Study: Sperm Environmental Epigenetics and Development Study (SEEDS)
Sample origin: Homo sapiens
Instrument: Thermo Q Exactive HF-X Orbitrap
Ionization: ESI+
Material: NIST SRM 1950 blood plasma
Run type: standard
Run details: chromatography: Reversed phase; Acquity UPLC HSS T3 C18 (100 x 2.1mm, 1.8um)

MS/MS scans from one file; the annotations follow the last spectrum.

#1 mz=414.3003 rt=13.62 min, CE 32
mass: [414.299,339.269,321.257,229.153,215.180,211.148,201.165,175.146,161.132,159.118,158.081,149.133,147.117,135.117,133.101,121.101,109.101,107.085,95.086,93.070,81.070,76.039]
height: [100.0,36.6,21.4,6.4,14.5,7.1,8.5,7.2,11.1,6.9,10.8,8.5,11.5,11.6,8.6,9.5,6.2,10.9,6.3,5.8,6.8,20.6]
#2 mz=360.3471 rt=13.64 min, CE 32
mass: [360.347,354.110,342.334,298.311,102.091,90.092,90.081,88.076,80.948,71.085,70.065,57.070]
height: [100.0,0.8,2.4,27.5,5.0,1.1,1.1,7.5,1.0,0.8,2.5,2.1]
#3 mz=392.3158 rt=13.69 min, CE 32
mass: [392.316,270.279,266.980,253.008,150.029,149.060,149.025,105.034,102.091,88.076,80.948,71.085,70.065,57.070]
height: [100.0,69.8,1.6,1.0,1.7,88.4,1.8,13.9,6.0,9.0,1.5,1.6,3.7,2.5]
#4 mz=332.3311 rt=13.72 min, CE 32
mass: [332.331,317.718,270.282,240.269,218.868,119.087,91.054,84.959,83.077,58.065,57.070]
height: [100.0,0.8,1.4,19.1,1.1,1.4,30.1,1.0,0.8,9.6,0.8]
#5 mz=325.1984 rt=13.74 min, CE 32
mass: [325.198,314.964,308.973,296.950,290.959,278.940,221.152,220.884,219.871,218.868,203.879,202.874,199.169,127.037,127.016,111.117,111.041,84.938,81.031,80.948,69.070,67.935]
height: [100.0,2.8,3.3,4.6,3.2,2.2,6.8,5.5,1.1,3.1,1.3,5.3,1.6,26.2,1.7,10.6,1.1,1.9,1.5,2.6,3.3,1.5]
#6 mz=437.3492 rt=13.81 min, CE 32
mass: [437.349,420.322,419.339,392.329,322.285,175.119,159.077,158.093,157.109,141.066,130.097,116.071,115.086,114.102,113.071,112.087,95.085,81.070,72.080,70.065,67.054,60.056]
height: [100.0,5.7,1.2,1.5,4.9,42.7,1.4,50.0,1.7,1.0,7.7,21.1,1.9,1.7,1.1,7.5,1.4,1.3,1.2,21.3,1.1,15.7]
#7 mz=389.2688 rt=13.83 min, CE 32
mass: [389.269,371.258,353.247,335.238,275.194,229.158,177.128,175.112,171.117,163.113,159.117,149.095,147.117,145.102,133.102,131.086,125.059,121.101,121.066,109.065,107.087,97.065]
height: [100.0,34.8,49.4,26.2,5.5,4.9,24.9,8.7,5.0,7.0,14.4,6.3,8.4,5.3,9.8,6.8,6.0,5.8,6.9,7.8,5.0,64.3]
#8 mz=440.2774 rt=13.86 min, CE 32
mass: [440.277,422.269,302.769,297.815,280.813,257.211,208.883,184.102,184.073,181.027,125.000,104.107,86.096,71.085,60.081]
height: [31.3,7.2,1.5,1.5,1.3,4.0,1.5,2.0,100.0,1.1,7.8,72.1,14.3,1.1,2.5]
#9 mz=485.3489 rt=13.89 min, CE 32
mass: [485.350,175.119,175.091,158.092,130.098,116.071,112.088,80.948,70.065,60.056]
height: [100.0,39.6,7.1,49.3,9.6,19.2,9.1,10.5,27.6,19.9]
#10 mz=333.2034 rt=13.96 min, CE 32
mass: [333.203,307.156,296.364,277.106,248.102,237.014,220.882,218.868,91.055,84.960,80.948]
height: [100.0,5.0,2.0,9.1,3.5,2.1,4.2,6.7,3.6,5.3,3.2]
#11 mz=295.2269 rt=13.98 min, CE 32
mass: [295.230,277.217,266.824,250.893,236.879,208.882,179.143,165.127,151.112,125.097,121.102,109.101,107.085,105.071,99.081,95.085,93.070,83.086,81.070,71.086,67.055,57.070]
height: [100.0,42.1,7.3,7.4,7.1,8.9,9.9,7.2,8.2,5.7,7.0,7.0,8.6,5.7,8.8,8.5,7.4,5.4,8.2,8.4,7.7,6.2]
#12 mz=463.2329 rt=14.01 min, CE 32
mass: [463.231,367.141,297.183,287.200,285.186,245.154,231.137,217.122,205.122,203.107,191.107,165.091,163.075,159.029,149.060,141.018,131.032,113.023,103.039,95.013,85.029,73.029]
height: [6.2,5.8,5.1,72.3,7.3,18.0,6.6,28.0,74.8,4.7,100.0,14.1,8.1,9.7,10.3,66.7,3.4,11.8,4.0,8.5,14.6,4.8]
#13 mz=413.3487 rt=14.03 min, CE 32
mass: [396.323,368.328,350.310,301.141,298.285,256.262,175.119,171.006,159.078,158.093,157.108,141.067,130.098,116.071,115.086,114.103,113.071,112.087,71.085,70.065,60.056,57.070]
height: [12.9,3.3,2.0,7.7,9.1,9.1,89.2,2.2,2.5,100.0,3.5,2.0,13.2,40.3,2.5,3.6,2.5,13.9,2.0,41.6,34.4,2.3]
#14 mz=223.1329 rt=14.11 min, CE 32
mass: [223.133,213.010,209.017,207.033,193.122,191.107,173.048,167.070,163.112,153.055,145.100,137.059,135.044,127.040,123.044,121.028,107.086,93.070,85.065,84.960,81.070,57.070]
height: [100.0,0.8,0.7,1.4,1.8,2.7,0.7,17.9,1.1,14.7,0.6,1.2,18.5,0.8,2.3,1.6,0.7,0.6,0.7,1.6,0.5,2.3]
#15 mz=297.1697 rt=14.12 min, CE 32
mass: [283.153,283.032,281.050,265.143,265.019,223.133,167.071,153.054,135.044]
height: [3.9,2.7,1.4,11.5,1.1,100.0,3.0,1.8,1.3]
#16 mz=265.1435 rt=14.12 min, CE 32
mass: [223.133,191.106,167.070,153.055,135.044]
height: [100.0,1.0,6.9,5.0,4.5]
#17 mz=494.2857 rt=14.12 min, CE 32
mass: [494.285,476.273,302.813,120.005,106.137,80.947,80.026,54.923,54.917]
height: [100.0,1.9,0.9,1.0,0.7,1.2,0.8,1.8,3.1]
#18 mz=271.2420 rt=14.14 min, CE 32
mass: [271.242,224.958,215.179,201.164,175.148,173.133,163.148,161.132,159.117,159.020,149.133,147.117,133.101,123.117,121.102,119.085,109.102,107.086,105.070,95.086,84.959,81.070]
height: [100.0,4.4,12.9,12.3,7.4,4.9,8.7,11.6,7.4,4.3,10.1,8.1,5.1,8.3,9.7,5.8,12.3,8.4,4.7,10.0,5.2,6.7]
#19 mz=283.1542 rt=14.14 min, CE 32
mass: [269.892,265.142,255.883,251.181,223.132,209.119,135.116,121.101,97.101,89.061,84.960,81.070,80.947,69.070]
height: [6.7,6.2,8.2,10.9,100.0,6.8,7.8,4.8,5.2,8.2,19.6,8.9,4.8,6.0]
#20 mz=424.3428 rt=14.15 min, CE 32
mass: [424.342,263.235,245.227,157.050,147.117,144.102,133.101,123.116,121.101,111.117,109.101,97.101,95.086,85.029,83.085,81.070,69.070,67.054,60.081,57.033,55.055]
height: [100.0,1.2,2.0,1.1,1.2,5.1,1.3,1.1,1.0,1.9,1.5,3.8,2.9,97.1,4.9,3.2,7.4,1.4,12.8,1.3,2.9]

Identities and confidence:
1 (414.3003): Ion formula C26H40NO3+; adduct and structure open. Class: Steroids and steroid derivatives.
Peak assignments: 414.299 precursor | 339.269 C24H35O+ loss of C2H5NO2 | 321.257 C24H33+ loss of C2H7NO3 | 215.180 C16H23+ | 211.148 C16H19+ | 201.165 C15H21+ | 161.132 C12H17+ | 159.118 C12H15+ | 158.081 C7H12NO3+ | 149.133 C11H17+ | 147.117 C11H15+ | 135.117 C10H15+ | 133.101 C10H13+ | 121.101 C9H13+ | 109.101 C8H13+ | 107.085 C8H11+ | 95.086 C7H11+ | 93.070 C7H9+ | 81.070 C6H9+ | 76.039 C2H6NO2+
2 (360.3471): Likely formula C21H45NO3 ([M+H]+, ion C21H46NO3+). Class: Organonitrogen compounds. (p = 0.98).
Possible structures for C21H45NO3 [M+H]+ (probability): 22% CCCCCCCCCCCCCCCN(CCO)CCOCCO (in silico) | 78% none of these
Peak assignments: 360.347 precursor | 298.311 C19H40NO+ loss of C2H6O2 | 102.091 C5H12NO+ | 88.076 C4H10NO+ | 70.065 C4H8N+ | 57.070 C4H9+
3 (392.3158): Ion formula probably C24H42NO3+. Class: Benzene and substituted derivatives.
Possible structures for C24H41NO3 [M+H]+ (probability): 19% CCCCCCCCCCCCCN(CCO)CCOC(=O)c1ccccc1 (in silico) | 81% none of these
Peak assignments: 392.316 precursor | 270.279 C17H36NO+ | 149.060 C9H9O2+ | 105.034 C7H5O+ | 102.091 C5H12NO+ | 88.076 C4H10NO+ | 70.065 C4H8N+
4 (332.3311): Ion formula C23H42N+; adduct and structure open. Class: Benzene and substituted derivatives.
Peak assignments: 332.331 precursor | 240.269 C16H34N+ loss of C7H8 | 91.054 C7H7+ | 58.065 C3H8N+
5 (325.1984): Likely formula C16H30O5 ([M+Na]+, ion C16H30NaO5+). Class: Carboxylic acids and derivatives.
Possible structures for C16H30O5 [M+Na]+ (probability): 7% CC(C)C(=O)OCC(C)(C)C(OC(=O)C(C)(C)O)C(C)C (in silico) | 3% CC(C)C(=O)OC(C(C)C)C(C)(C)COC(=O)C(C)(C)O (in silico) | 90% none of these
Peak assignments: 325.198 precursor | 221.152 C12H22NaO2+ | 199.169 C12H23O2+ | 127.037 C4H8NaO3+ | 111.117 C8H15+ | 111.041 C4H8NaO2+ | 81.031 C3H6NaO+ | 69.070 C5H9+
6 (437.3492): Likely formula C24H44N4O3 ([M+H]+, ion C24H45N4O3+). (p = 0.97).
Peak assignments: 437.349 precursor | 420.322 C24H42N3O3+ loss of NH3 | 322.285 C19H36N3O+ | 175.119 C6H15N4O2+ | 158.093 C6H12N3O2+ | 130.097 C5H12N3O+ | 116.071 C5H10NO2+ | 112.087 C5H10N3+ | 70.065 C4H8N+
7 (389.2688): Ion formula C24H37O4+; adduct and structure open. Class: Steroids and steroid derivatives. (p = 1.00).
Peak assignments: 389.269 precursor | 371.258 C24H35O3+ loss of H2O | 353.247 C24H33O2+ loss of 2 H2O | 335.238 C24H31O+ loss of 3 H2O | 177.128 C12H17O+ | 175.112 C12H15O+ | 171.117 C13H15+ | 159.117 C12H15+ | 147.117 C11H15+ | 145.102 C11H13+ | 133.102 C10H13+ | 131.086 C10H11+ | 121.101 C9H13+ | 109.065 C7H9O+ | 107.087 C8H11+ | 97.065 C6H9O+
8 (440.2774): Lipid: LPC 12:0 (C20H42NO7P, [M+H]+).
Peak assignments: 440.277 precursor | 257.211 C15H29O3+ | 184.073 C5H15NO4P+ | 125.000 C2H6O4P+ | 104.107 C5H14NO+ | 86.096 C5H12N+
9 (485.3489): Ion formula C28H45N4O3+; adduct and structure open. (p = 0.99).
Peak assignments: 485.350 precursor | 175.119 C6H15N4O2+ | 158.092 C6H12N3O2+ | 130.098 C5H12N3O+ | 116.071 C5H10NO2+ | 112.088 C5H10N3+ | 70.065 C4H8N+
10 (333.2034): No confident match or formula.
11 (295.2269): C18H30O3, [M+H]+: FA 18:3;O or an isomer (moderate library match).
Peak assignments: 295.230 precursor | 277.217 C18H29O2+ loss of H2O | 179.143 C12H19O+ | 165.127 C11H17O+ | 151.112 C10H15O+ | 121.102 C9H13+ | 109.101 C8H13+ | 107.085 C8H11+ | 105.071 C8H9+ | 99.081 C6H11O+ | 95.085 C7H11+ | 93.070 C7H9+ | 83.086 C6H11+ | 81.070 C6H9+ | 71.086 C5H11+ | 67.055 C5H7+ | 57.070 C4H9+
12 (463.2329): Ion formula C25H35O8+; adduct and structure open.
Peak assignments: 463.231 precursor | 287.200 C19H27O2+ | 285.186 C19H25O2+ | 245.154 C16H21O2+ | 217.122 C14H17O2+ | 205.122 C13H17O2+ | 203.107 C13H15O2+ | 191.107 C12H15O2+ | 165.091 C10H13O2+ | 163.075 C10H11O2+ | 159.029 C6H7O5+ | 149.060 C9H9O2+ | 141.018 C6H5O4+ | 113.023 C5H5O3+ | 95.013 C5H3O2+ | 85.029 C4H5O2+ | 73.029 C3H5O2+
13 (413.3487): [M+H]+ of C16:0 N-Acyl Arginine (C22H44N4O3); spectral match. CCCCCCCCCCCCCCCC(=O)NC(CCCN=C(N)N)C(=O)O The spectrum does not place double bonds or branches.
Peak assignments: 396.323 C22H42N3O3+ loss of NH3 | 175.119 C6H15N4O2+ | 158.093 C6H12N3O2+ | 157.108 C6H13N4O+ | 130.098 C5H12N3O+ | 116.071 C5H10NO2+ | 115.086 C5H11N2O+ | 114.103 C5H12N3+ | 113.071 C5H9N2O+ | 112.087 C5H10N3+ | 71.085 C5H11+ | 70.065 C4H8N+ | 57.070 C4H9+
14 (223.1329): Ion formula C13H19O3+; adduct and structure open. (p = 0.99).
Peak assignments: 223.133 precursor | 193.122 C12H17O2+ loss of CH2O | 191.107 C12H15O2+ loss of CH4O | 167.070 C9H11O3+ loss of C4H8 | 163.112 C11H15O+ loss of C2H4O2 | 153.055 C8H9O3+ loss of C5H10 | 137.059 C8H9O2+ loss of C5H10O | 135.044 C8H7O2+ loss of C5H12O | 127.040 C6H7O3+ loss of C7H12 | 123.044 C7H7O2+ | 121.028 C7H5O2+ | 85.065 C5H9O+ | 57.070 C4H9+
15 (297.1697): Likely formula C16H24O5 ([M+H]+, ion C16H25O5+). (p = 0.95).
Possible structures for C16H24O5 [M+H]+ (probability): 31% CCCCCc1oc(CCC(=O)OC)c(C(=O)OC)c1C | 9% CCCc1oc(CCC(=O)OC)c(C(=O)OC)c1CCC | 9% methyl 3-(4-octyl-2,5-dioxofuran-3-yl)propanoate, CCCCCCCCC1=C(CCC(=O)OC)C(=O)OC1=O | 51% none of these
Peak assignments: 223.133 C13H19O3+ loss of C3H6O2
16 (265.1435): Ion formula C15H21O4+; adduct and structure open. (p = 1.00).
Peak assignments: 223.133 C13H19O3+ loss of C2H2O | 167.070 C9H11O3+ loss of C6H10O | 153.055 C8H9O3+ | 135.044 C8H7O2+
17 (494.2857): No confident match or formula.
18 (271.2420): Ion formula C20H31+; adduct and structure open.
Peak assignments: 271.242 precursor | 215.179 C16H23+ loss of C4H8 | 201.164 C15H21+ loss of C5H10 | 175.148 C13H19+ loss of C7H12 | 173.133 C13H17+ loss of C7H14 | 163.148 C12H19+ | 161.132 C12H17+ | 159.117 C12H15+ | 149.133 C11H17+ | 147.117 C11H15+ | 133.101 C10H13+ | 123.117 C9H15+ | 121.102 C9H13+ | 119.085 C9H11+ | 109.102 C8H13+ | 107.086 C8H11+ | 105.070 C8H9+ | 95.086 C7H11+ | 81.070 C6H9+
19 (283.1542): Ion formula C15H23O5+; adduct and structure open. This ion alone may not settle the call.
Peak assignments: 223.132 C13H19O3+ loss of C2H4O2 | 135.116 C10H15+ | 121.101 C9H13+ | 97.101 C7H13+ | 89.061 C4H9O2+ | 81.070 C6H9+ | 69.070 C5H9+
20 (424.3428): Ion formula C25H46NO4+; adduct and structure open. Class: Fatty Acyls.
Peak assignments: 424.342 precursor | 144.102 C7H14NO2+ | 85.029 C4H5O2+ | 83.085 C6H11+ | 69.070 C5H9+ | 60.081 C3H10N+
